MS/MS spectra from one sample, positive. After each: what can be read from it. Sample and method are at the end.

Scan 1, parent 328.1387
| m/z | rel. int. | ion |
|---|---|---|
| 80.948 | 6 |  |
| 100.968 | 7 |  |
| 113.922 | 6 |  |
| 120.084 | 6 |  |
| 127.037 | 5 | C6H7O3+ |
| 144.066 | 6 | C6H10NO3+ |
| 156.082 | 6 | C11H10N+ |
| 178.084 | 13 | C10H12NO2+ |
| 229.098 | 7 |  |
| 246.113 | 7 | C14H16NO3+ |
| 250.944 | 6 |  |
| 264.127 | 9 |  |
| 282.132 | 9 | C14H20NO5+ |
| 284.881 | 6 |  |
| 292.121 | 33 | C15H18NO5+ |
| 293.124 | 5 |  |
| 310.126 | 100 | C15H20NO6+ |
| 311.134 | 13 |  |
C15H22NO7+; most likely C15H21NO7 as [M+H]+. No structure assigned. Estimated probability 0.77. Elutes at 0.8 min.

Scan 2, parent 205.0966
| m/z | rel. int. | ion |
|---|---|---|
| 118.064 | 2 | C8H8N+ |
| 132.080 | 3 | C9H10N+ |
| 144.080 | 6 | C10H10N+ |
| 146.059 | 21 | C9H8NO+ |
| 159.091 | 7 | C10H11N2+ |
| 188.070 | 100 | C11H10NO2+ |
| 189.072 | 7 |  |
| 205.096 | 15 | C11H13N2O2+ (precursor) |
Level 2: Tryptophan | C11H12N2O2 | [M+H]+ | NC(Cc1c[nH]c2ccccc12)C(=O)O Ambiguous: O=C(O)CNCc1c[nH]c2ccccc12 fits too. Belongs to Organoheterocyclic compounds > Indoles and derivatives. Elutes at 1.3 min.

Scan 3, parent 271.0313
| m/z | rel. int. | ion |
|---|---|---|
| 92.049 | 4 | C6H6N+ (*c1ccc(N)cc1) |
| 108.043 | 9 |  |
| 116.026 | 2 |  |
| 156.011 | 100 | C6H6NO2S+ (*S(=O)(=O)c1ccc(N)cc1) |
| 157.014 | 10 |  |
| 158.008 | 3 | C6H8NS2+ |
| 271.032 | 43 | C9H11N4O2S2+ (precursor) |
[M+H]+, C9H10N4O2S2, Cc1nnc(NS(=O)(=O)c2ccc(N)cc2)s1, sulfamethizole [level 2]. Elutes at 2.5 min.

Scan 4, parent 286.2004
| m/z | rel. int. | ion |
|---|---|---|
| 83.086 | 3 | C6H11+ |
| 85.001 | 2 |  |
| 85.028 | 24 | C4H5O2+ |
| 86.034 | 2 |  |
| 97.011 | 1 |  |
| 97.100 | 4 | C7H13+ |
| 107.963 | 2 |  |
| 125.095 | 4 | C8H13O+ |
| 143.115 | 3 |  |
| 144.102 | 1 | C7H14NO2+ |
| 163.004 | 2 |  |
| 227.128 | 19 | C12H19O4+ |
| 229.125 | 2 |  |
| 265.188 | 2 |  |
| 268.232 | 1 |  |
| 274.885 | 1 |  |
| 284.291 | 2 |  |
| 286.202 | 100 | C15H28NO4+ (precursor) |
Fragments are those of a acylcarnitine. Mass fits CAR 8:1, C15H27NO4, as [M+H]+. Elutes at 2.9 min.

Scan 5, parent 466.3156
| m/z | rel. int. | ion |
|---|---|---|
| 158.081 | 11 | C7H12NO3+ |
| 159.114 | 3 |  |
| 186.111 | 3 |  |
| 199.148 | 5 | C15H19+ |
| 209.130 | 11 |  |
| 213.160 | 17 |  |
| 227.144 | 9 | C16H19O+ |
| 291.122 | 4 |  |
| 319.243 | 12 | C24H31+ |
| 320.242 | 4 | C16H34NO5+ |
| 337.252 | 47 | C24H33O+ |
| 338.254 | 8 |  |
| 412.286 | 100 | C26H38NO3+ |
| 413.289 | 29 |  |
| 430.295 | 44 | C26H40NO4+ |
| 431.297 | 24 |  |
| 432.288 | 4 |  |
| 448.306 | 12 | C26H42NO5+ |
Tentative: glycocholic acid (C26H43NO6, [M+H]+), CC(CCC(=O)NCC(=O)O)C1CCC2C3C(O)CC4CC(O)CCC4(C)C3CC(O)C12C, or a close isomer. Elutes at 3.4 min.

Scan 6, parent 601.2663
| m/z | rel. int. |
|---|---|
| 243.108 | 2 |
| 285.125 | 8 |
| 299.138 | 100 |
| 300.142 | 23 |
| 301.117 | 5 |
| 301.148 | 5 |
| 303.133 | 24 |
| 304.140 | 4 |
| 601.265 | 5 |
The ion is C33H37N4O7+. Likely class: Tetrapyrroles and derivatives. Estimated probability 0.95. Elutes at 3.6 min.

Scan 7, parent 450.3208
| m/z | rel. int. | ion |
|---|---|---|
| 83.087 | 4 |  |
| 113.104 | 5 |  |
| 158.079 | 7 |  |
| 175.147 | 4 | C13H19+ |
| 199.148 | 6 | C15H19+ |
| 215.171 | 4 |  |
| 278.187 | 4 |  |
| 321.255 | 12 | C24H33+ |
| 323.116 | 4 |  |
| 334.683 | 4 |  |
| 339.269 | 12 | C24H35O+ |
| 340.273 | 6 |  |
| 391.160 | 4 |  |
| 414.300 | 100 | C26H40NO3+ |
| 415.303 | 38 |  |
| 416.306 | 6 |  |
| 432.315 | 17 | C26H42NO4+ |
| 433.302 | 7 |  |
Glycoursodeoxycholic acid, CC(CCC(=O)NCC(=O)O)C1CCC2C3C(O)CC4CC(O)CCC4(C)C3CCC12C or a close isomer (C26H43NO5, [M+H]+). Estimated probability 0.94. Elutes at 3.7 min.

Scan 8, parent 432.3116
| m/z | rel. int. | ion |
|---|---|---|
| 133.097 | 9 |  |
| 134.106 | 11 |  |
| 177.127 | 12 | C12H17O+ |
| 201.160 | 10 |  |
| 219.168 | 10 |  |
| 252.158 | 15 | C14H22NO3+ |
| 266.168 | 10 |  |
| 281.844 | 11 |  |
| 283.211 | 13 |  |
| 304.188 | 10 | C18H26NO3+ |
| 320.231 | 13 |  |
| 339.268 | 20 | C24H35O+ |
| 340.265 | 12 | C23H34NO+ |
| 354.207 | 16 |  |
| 383.058 | 13 |  |
| 412.265 | 11 |  |
| 414.299 | 100 | C26H40NO3+ |
| 415.303 | 34 |  |
The ion is C26H42NO4+. Estimated probability 0.99. Elutes at 3.7 min.

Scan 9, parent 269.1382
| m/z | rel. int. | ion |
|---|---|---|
| 125.057 | 3 |  |
| 139.036 | 2 |  |
| 153.052 | 7 |  |
| 209.117 | 100 | C12H17O3+ |
| 210.119 | 14 |  |
| 220.015 | 3 |  |
| 227.185 | 3 |  |
| 251.129 | 16 | C14H19O4+ |
The ion is C14H21O5+. Another ion of the same compound would help confirm this. Estimated probability 0.96. Elutes at 3.8 min.

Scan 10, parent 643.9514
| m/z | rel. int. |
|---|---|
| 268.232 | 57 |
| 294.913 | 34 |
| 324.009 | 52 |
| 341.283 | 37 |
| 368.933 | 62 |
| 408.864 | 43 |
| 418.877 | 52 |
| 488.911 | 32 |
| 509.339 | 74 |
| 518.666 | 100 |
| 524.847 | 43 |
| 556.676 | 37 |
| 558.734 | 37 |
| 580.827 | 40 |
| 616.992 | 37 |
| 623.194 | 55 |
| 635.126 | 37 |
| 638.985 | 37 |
Not annotated. Elutes at 3.9 min.

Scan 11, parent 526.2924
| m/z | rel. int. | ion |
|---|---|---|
| 111.081 | 13 | C7H11O+ |
| 145.098 | 11 |  |
| 161.133 | 9 | C12H17+ |
| 198.052 | 23 | C5H13NO5P+ |
| 209.127 | 10 |  |
| 216.059 | 17 |  |
| 321.074 | 11 |  |
| 354.280 | 22 |  |
| 385.231 | 10 |  |
| 385.276 | 100 | C25H37O3+ |
| 386.272 | 46 | C24H36NO3+ |
| 463.227 | 14 | C25H36O6P+ |
| 481.245 | 25 |  |
| 481.902 | 10 |  |
| 482.234 | 23 | C24H37NO7P+ |
| 509.279 | 19 |  |
| 524.281 | 38 |  |
| 526.297 | 59 | C27H45NO7P+ (precursor) |
[M+H]+ of LPE 22:6, C27H44NO7P (rule-based lipid annotation). Elutes at 4.2 min.

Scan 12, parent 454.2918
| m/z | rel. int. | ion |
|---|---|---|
| 121.098 | 7 |  |
| 190.133 | 7 |  |
| 198.056 | 7 |  |
| 217.068 | 7 |  |
| 247.166 | 8 |  |
| 282.279 | 14 | C18H36NO+ |
| 304.196 | 7 |  |
| 313.273 | 100 | C19H37O3+ |
| 314.277 | 40 |  |
| 315.262 | 6 |  |
| 384.852 | 6 |  |
| 390.312 | 9 |  |
| 393.165 | 6 |  |
| 393.246 | 24 |  |
| 416.863 | 6 |  |
| 423.025 | 7 |  |
| 436.281 | 35 | C21H43NO6P+ |
| 454.298 | 43 |  |
lysophosphatidylethanolamine; LPE 16:0; C21H44NO7P; [M+H]+. Branching and the place of the chain on the backbone are not determined. Elutes at 4.3 min.

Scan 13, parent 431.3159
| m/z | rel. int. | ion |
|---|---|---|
| 82.943 | 9 |  |
| 107.963 | 8 |  |
| 155.087 | 8 | C12H11+ |
| 158.106 | 9 |  |
| 177.126 | 21 | C12H17O+ |
| 269.190 | 24 | C19H25O+ |
| 297.221 | 14 | C21H29O+ |
| 347.387 | 12 |  |
| 352.209 | 11 |  |
| 367.298 | 15 | C26H39O+ |
| 377.169 | 8 |  |
| 377.291 | 14 |  |
| 395.296 | 59 | C27H39O2+ |
| 396.300 | 21 |  |
| 413.161 | 9 |  |
| 413.310 | 46 | C27H41O3+ |
| 415.317 | 15 |  |
| 431.312 | 100 | C27H43O4+ (precursor) |
The ion is C27H43O4+. Estimated probability 0.96. Elutes at 4.4 min.

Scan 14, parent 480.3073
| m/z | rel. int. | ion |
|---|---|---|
| 155.012 | 13 |  |
| 173.018 | 12 |  |
| 177.125 | 5 |  |
| 268.196 | 5 |  |
| 288.972 | 6 |  |
| 308.291 | 7 | C20H38NO+ |
| 309.296 | 9 |  |
| 339.289 | 100 | C21H39O3+ |
| 340.286 | 12 | C20H38NO3+ |
| 341.281 | 5 |  |
| 376.279 | 6 |  |
| 417.351 | 6 |  |
| 429.151 | 6 |  |
| 445.316 | 8 |  |
| 446.229 | 6 |  |
| 462.297 | 28 | C23H45NO6P+ |
| 477.375 | 6 |  |
| 480.308 | 46 | C23H47NO7P+ (precursor) |
lysophosphatidylethanolamine; LPE 18:1; C23H46NO7P; [M+H]+. Elutes at 4.4 min.

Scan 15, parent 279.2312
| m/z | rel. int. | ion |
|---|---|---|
| 81.068 | 29 | C6H9+ |
| 82.072 | 14 |  |
| 95.084 | 55 | C7H11+ |
| 96.090 | 9 |  |
| 101.064 | 9 |  |
| 109.065 | 12 | C7H9O+ |
| 109.099 | 38 |  |
| 111.117 | 20 | C8H15+ |
| 123.117 | 47 | C9H15+ |
| 131.083 | 10 |  |
| 137.138 | 10 |  |
| 151.113 | 11 | C10H15O+ |
| 161.128 | 17 |  |
| 165.125 | 9 |  |
| 173.132 | 10 |  |
| 234.834 | 11 |  |
| 237.187 | 18 | C15H25O2+ |
| 279.233 | 100 | C18H31O2+ (precursor) |
The ion is C18H31O2+. Likely class: Fatty Acyls. Estimated probability 0.99. Elutes at 5.0 min.

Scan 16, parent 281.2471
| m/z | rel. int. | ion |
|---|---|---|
| 81.070 | 24 | C6H9+ |
| 83.084 | 100 | C6H11+ |
| 95.085 | 21 | C7H11+ |
| 97.063 | 17 |  |
| 97.100 | 71 | C7H13+ |
| 98.104 | 19 |  |
| 109.102 | 18 | C8H13+ |
| 111.115 | 45 | C8H15+ |
| 119.085 | 33 | C9H11+ |
| 123.118 | 42 | C9H15+ |
| 133.100 | 18 | C10H13+ |
| 147.113 | 21 |  |
| 193.158 | 27 | C13H21O+ |
| 208.178 | 19 |  |
| 245.228 | 50 | C18H29+ |
| 246.232 | 26 |  |
| 263.237 | 93 | C18H31O+ |
| 264.244 | 22 |  |
The ion is C18H33O2+. Likely class: Fatty Acyls. Estimated probability 1.00. Elutes at 5.3 min.

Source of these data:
Organism: Homo sapiens
Mass spectrometer: maXis
Preparation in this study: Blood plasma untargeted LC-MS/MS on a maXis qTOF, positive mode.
Sample metadata: material: blood plasma; clinical group: after antibiotics; treatment: probe drugs (omeprazole, dextromethorphan, caffeine, midazolam); method: LC-MS/MS positive mode maXis; time: 005 min after dosing
Title: INN - Drug Metabolism Blood
Keywords: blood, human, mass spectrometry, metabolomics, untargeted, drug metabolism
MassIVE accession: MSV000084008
